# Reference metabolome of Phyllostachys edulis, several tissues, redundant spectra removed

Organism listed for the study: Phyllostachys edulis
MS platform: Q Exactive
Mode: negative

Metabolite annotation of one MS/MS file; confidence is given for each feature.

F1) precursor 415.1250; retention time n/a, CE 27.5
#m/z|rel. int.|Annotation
59.014|1.00|C2H3O2-
151.040|0.19|C8H7O3-
Which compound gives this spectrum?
Likely formula C18H24O11 ([M-H]-, ion C18H23O11-). Confidence 0.71.

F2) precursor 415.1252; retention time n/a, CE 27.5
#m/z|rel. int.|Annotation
59.014|1.00|C2H3O2-
151.040|0.19|C8H7O3-
Which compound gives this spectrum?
Likely formula C18H24O11 ([M-H]-, ion C18H23O11-). Confidence 0.71.

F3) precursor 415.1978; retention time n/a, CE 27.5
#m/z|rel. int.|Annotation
59.014|1.00|C2H3O2-
101.025|0.68|C4H5O3-
73.030|0.65|C3H5O2-
71.014|0.60|C3H3O2-
89.025|0.27|C3H5O3-
113.025|0.20|C5H5O3-
83.014|0.19|C4H3O2-
415.194|0.18|precursor
161.046|0.12|C6H9O5-
119.035|0.11|C4H7O4-
Annotation?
Likely formula C20H32O9 ([M-H]-, ion C20H31O9-). Confidence 0.98.

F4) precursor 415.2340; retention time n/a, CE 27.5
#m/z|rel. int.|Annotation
59.014|1.00|C2H3O2-
71.014|0.11|C3H3O2-
89.025|0.10|C3H5O3-
101.025|0.07|C4H5O3-
113.025|0.05|C5H5O3-
85.030|0.05|C4H5O2-
119.035|0.04|C4H7O4-
What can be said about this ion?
Likely formula C21H36O8 ([M-H]-, ion C21H35O8-). Confidence 0.95.

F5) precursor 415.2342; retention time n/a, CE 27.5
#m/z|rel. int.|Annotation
59.014|1.00|C2H3O2-
71.014|0.59|C3H3O2-
101.025|0.58|C4H5O3-
73.030|0.41|C3H5O2-
89.025|0.41|C3H5O3-
113.025|0.25|C5H5O3-
119.035|0.19|C4H7O4-
85.030|0.15|C4H5O2-
311.056|0.14|
83.014|0.13|C4H3O2-
Annotation?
Likely formula C21H36O8 ([M-H]-, ion C21H35O8-). Class: Prenol lipids. Confidence 0.95.

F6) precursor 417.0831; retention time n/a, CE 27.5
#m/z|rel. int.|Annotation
327.051|1.00|C17H11O7- loss of C3H6O3
417.083|0.37|precursor
357.062|0.24|C18H13O8- loss of C2H4O2
299.056|0.21|C16H11O6- loss of C4H6O4
133.030|0.17|C8H5O2-
297.041|0.17|C16H9O6- loss of C4H8O4
298.048|0.12|C16H10O6-•
284.033|0.11|C15H8O6-•
328.055|0.10|
285.040|0.08|C15H9O6- loss of C5H8O4
Best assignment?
The ion is C20H17O10-. Class: Flavonoids. Confidence 1.00.

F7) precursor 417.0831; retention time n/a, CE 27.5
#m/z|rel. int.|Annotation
327.051|1.00|C17H11O7- loss of C3H6O3
417.083|0.39|precursor
357.062|0.37|C18H13O8- loss of C2H4O2
299.056|0.22|C16H11O6- loss of C4H6O4
297.041|0.21|C16H9O6- loss of C4H8O4
133.030|0.20|C8H5O2-
298.048|0.13|
284.033|0.11|C15H8O6-•
285.040|0.11|C15H9O6- loss of C5H8O4
328.055|0.10|
What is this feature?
The ion is C20H17O10-. Class: Flavonoids. Confidence 1.00.

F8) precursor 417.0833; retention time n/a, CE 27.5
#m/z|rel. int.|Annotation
327.051|1.00|C17H11O7- loss of C3H6O3
417.083|0.92|precursor
357.062|0.87|C18H13O8- loss of C2H4O2
297.041|0.48|C16H9O6- loss of C4H8O4
298.048|0.34|C16H10O6-•
133.030|0.29|C8H5O2-
285.041|0.27|C15H9O6- loss of C5H8O4
299.056|0.23|C16H11O6- loss of C4H6O4
399.072|0.15|C20H15O9- loss of H2O
284.033|0.13|C15H8O6-•
What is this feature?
The ion is C20H17O10-. Class: Flavonoids. Confidence 1.00.

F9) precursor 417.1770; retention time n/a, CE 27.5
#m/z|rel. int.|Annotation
417.176|1.00|precursor
167.108|0.99|C10H15O2-
59.014|0.72|C2H3O2-
249.062|0.47|C9H13O8- loss of C10H16O2
113.025|0.44|C5H5O3-
75.009|0.36|C2H3O3-
71.014|0.34|C3H3O2-
85.030|0.34|C4H5O2-
327.051|0.24|
99.009|0.20|C4H3O3-
What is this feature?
The ion is C19H29O10-. Confidence 0.99.

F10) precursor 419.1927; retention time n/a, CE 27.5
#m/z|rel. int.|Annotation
59.014|1.00|C2H3O2-
345.229|0.08|
389.162|0.06|
85.030|0.05|C4H5O2-
71.014|0.05|C3H3O2-
Identity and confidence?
The ion is C19H31O10-. Confidence 1.00.

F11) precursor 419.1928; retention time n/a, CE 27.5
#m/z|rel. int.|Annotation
89.025|1.00|C3H5O3-
59.014|0.81|C2H3O2-
71.014|0.76|C3H3O2-
149.046|0.41|C5H9O5-
101.025|0.37|C4H5O3-
131.035|0.22|C5H7O4-
113.025|0.18|C5H5O3-
85.030|0.13|C4H5O2-
119.035|0.12|C4H7O4-
73.030|0.12|C3H5O2-
Which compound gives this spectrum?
Likely formula C19H32O10 ([M-H]-, ion C19H31O10-). Confidence 0.86.

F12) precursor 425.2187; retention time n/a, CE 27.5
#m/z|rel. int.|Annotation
309.207|1.00|C18H29O4- loss of C4H4O4
59.014|0.78|C2H3O2-
71.014|0.30|C3H3O2-
291.197|0.15|C18H27O3- loss of C4H6O5
115.004|0.12|C4H3O4-
310.211|0.12|
133.015|0.10|C4H5O5-
72.993|0.08|C2HO3-
69.905|0.05|
What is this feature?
Likely formula C22H34O8 ([M-H]-, ion C22H33O8-). Confidence 0.84.

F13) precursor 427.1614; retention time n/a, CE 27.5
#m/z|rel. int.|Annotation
59.014|1.00|C2H3O2-
148.053|0.07|
163.077|0.07|C10H11O2-
What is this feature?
The ion is C20H27O10-. Confidence 0.99.

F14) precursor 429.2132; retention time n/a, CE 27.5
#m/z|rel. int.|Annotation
59.014|1.00|C2H3O2-
71.014|0.08|C3H3O2-
108.022|0.06|
152.012|0.05|
85.030|0.05|C4H5O2-
369.193|0.05|C19H29O7- loss of C2H4O2
387.204|0.05|C19H31O8- loss of C2H2O
101.025|0.05|C4H5O3-
113.025|0.04|C5H5O3-
Identity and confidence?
Likely formula C21H34O9 ([M-H]-, ion C21H33O9-). Confidence 0.71.

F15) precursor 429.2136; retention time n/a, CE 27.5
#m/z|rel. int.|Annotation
59.014|1.00|C2H3O2-
71.014|0.27|C3H3O2-
101.025|0.21|C4H5O3-
387.203|0.20|C19H31O8- loss of C2H2O
73.030|0.18|C3H5O2-
89.025|0.11|C3H5O3-
113.025|0.11|C5H5O3-
205.051|0.09|C11H9O4-
369.193|0.08|C19H29O7- loss of C2H4O2
85.030|0.08|C4H5O2-
What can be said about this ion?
Likely formula C21H34O9 ([M-H]-, ion C21H33O9-). Confidence 0.97.

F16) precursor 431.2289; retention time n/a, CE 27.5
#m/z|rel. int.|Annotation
59.014|1.00|C2H3O2-
71.014|0.11|C3H3O2-
101.025|0.08|C4H5O3-
89.025|0.08|C3H5O3-
389.219|0.06|C19H33O8- loss of C2H2O
113.025|0.05|C5H5O3-
85.030|0.05|C4H5O2-
311.056|0.05|
119.035|0.04|C4H7O4-
Which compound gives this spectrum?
The ion is C21H35O9-. Confidence 1.00.

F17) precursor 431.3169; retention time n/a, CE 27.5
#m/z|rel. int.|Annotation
431.317|1.00|precursor
369.316|0.34|C26H41O- loss of CH2O3
353.285|0.19|C25H37O- loss of C2H6O3
387.327|0.09|C26H43O2- loss of CO2
59.014|0.05|C2H3O2-
370.320|0.04|
337.253|0.04|
413.307|0.04|C27H41O3- loss of H2O
354.289|0.03|
152.996|0.02|
Best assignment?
The ion is C27H43O4-. Confidence 1.00.

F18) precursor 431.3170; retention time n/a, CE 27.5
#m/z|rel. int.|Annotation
431.317|1.00|precursor
359.296|0.19|C24H39O2- loss of C3H4O2
96.960|0.16|
71.050|0.14|C4H7O-
357.280|0.04|C24H37O2- loss of C3H6O2
152.996|0.04|
59.014|0.04|C2H3O2-
78.959|0.03|
291.233|0.03|C19H31O2- loss of C8H12O2
341.250|0.03|C23H33O2- loss of C4H10O2
Best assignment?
The ion is C27H43O4-. Confidence 1.00.

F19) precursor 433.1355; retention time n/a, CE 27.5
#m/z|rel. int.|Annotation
137.025|1.00|C7H5O3-
433.135|0.87|precursor
93.035|0.39|C6H5O-
179.035|0.25|C9H7O4-
239.056|0.16|C11H11O6- loss of C7H14O6
59.014|0.10|C2H3O2-
71.014|0.08|C3H3O2-
101.025|0.07|C4H5O3-
89.025|0.06|C3H5O3-
136.017|0.06|
Which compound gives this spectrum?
Likely formula C18H26O12 ([M-H]-, ion C18H25O12-). Class: Fatty Acyls. Confidence 1.00.
Structure candidates for C18H26O12 [M-H]-, most likely first: O=C(OCC1OC(OCC(O)C(O)C(O)CO)C(O)C(O)C1O)c1ccc(O)cc1: 0.07; O=C(OCC1OC(OCC(O)(CO)C(O)CO)C(O)C(O)C1O)c1ccc(O)cc1 (in silico): 0.04; other: 0.89

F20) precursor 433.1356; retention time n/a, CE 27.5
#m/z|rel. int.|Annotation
71.014|1.00|C3H3O2-
89.025|0.88|C3H5O3-
59.014|0.71|C2H3O2-
125.025|0.33|C6H5O3-
124.017|0.30|C6H4O3-•
101.025|0.22|C4H5O3-
293.089|0.20|C11H17O9- loss of C7H8O3
149.046|0.19|C5H9O5-
131.035|0.19|C5H7O4-
113.025|0.17|C5H5O3-
Best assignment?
Likely formula C18H26O12 ([M-H]-, ion C18H25O12-). Confidence 0.99.

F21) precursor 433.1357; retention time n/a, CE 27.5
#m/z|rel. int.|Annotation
137.025|1.00|C7H5O3-
93.035|0.45|C6H5O-
59.014|0.05|C2H3O2-
138.028|0.04|
What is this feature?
The ion is C18H25O12-. Class: Fatty Acyls. Confidence 1.00.

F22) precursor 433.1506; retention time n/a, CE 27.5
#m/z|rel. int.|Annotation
59.014|1.00|C2H3O2-
223.061|0.31|C11H11O5-
168.043|0.18|C8H8O4-•
207.066|0.18|C11H11O4-
209.082|0.16|C11H13O4-
71.014|0.16|C3H3O2-
208.038|0.16|C10H8O5-•
101.025|0.13|C4H5O3-
192.043|0.13|C10H8O4-•
153.056|0.12|C8H9O3-
Best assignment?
Likely formula C22H26O9 ([M-H]-, ion C22H25O9-). Confidence 0.99.
Structure candidates for C22H26O9 [M-H]-, most likely first: COc1cc(C(=O)C(CO)Oc2c(OC)cc(C=CCO)cc2OC)cc(OC)c1O (in silico): 0.11; other: 0.89

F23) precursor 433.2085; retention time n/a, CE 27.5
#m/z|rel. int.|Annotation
59.014|1.00|C2H3O2-
331.177|0.05|C16H27O7- loss of C4H6O3
71.014|0.05|C3H3O2-
Which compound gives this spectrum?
The ion is C20H33O10-. Confidence 1.00.

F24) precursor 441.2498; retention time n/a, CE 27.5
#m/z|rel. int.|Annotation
59.014|1.00|C2H3O2-
Which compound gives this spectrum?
The ion is C23H37O8-. Confidence 0.96.

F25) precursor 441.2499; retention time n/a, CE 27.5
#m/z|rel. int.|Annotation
59.014|1.00|C2H3O2-
307.191|0.05|C18H27O4- loss of C5H10O4
61.988|0.05|
289.182|0.04|C18H25O3- loss of C5H12O5
Best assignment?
The ion is C23H37O8-. Confidence 0.96.

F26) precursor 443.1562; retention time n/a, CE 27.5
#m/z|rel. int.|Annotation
59.014|1.00|C2H3O2-
85.030|0.13|C4H5O2-
71.014|0.10|C3H3O2-
383.136|0.09|C18H23O9- loss of C2H4O2
401.145|0.08|C18H25O10- loss of C2H2O
87.009|0.08|C3H3O3-
101.025|0.07|C4H5O3-
113.025|0.06|C5H5O3-
237.062|0.05|C8H13O8-
75.009|0.04|C2H3O3-
What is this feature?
Likely formula C20H28O11 ([M-H]-, ion C20H27O11-). Class: Organooxygen compounds. Confidence 0.95.

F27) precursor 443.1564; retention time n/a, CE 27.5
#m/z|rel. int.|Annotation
205.051|1.00|C11H9O4-
190.027|0.92|C10H6O4-•
443.156|0.91|precursor
175.004|0.36|
223.061|0.15|C11H11O5-
149.024|0.11|C8H5O3-
59.014|0.10|C2H3O2-
147.009|0.09|
71.014|0.09|C3H3O2-
164.048|0.09|
What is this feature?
Likely formula C20H28O11 ([M-H]-, ion C20H27O11-). Class: Cinnamic acids and derivatives. Confidence 0.99.

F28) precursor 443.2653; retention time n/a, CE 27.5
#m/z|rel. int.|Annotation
59.014|1.00|C2H3O2-
309.207|0.09|C18H29O4- loss of C5H10O4
197.118|0.06|C11H17O3-
291.197|0.04|C18H27O3- loss of C5H12O5
Which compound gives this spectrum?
The ion is C23H39O8-. Confidence 0.95.

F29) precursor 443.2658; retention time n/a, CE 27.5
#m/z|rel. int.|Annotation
59.014|1.00|C2H3O2-
Identity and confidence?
The ion is C23H39O8-. Confidence 0.95.

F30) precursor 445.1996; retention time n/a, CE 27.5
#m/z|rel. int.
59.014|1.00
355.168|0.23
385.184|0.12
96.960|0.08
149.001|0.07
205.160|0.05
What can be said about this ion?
No confident match or formula.
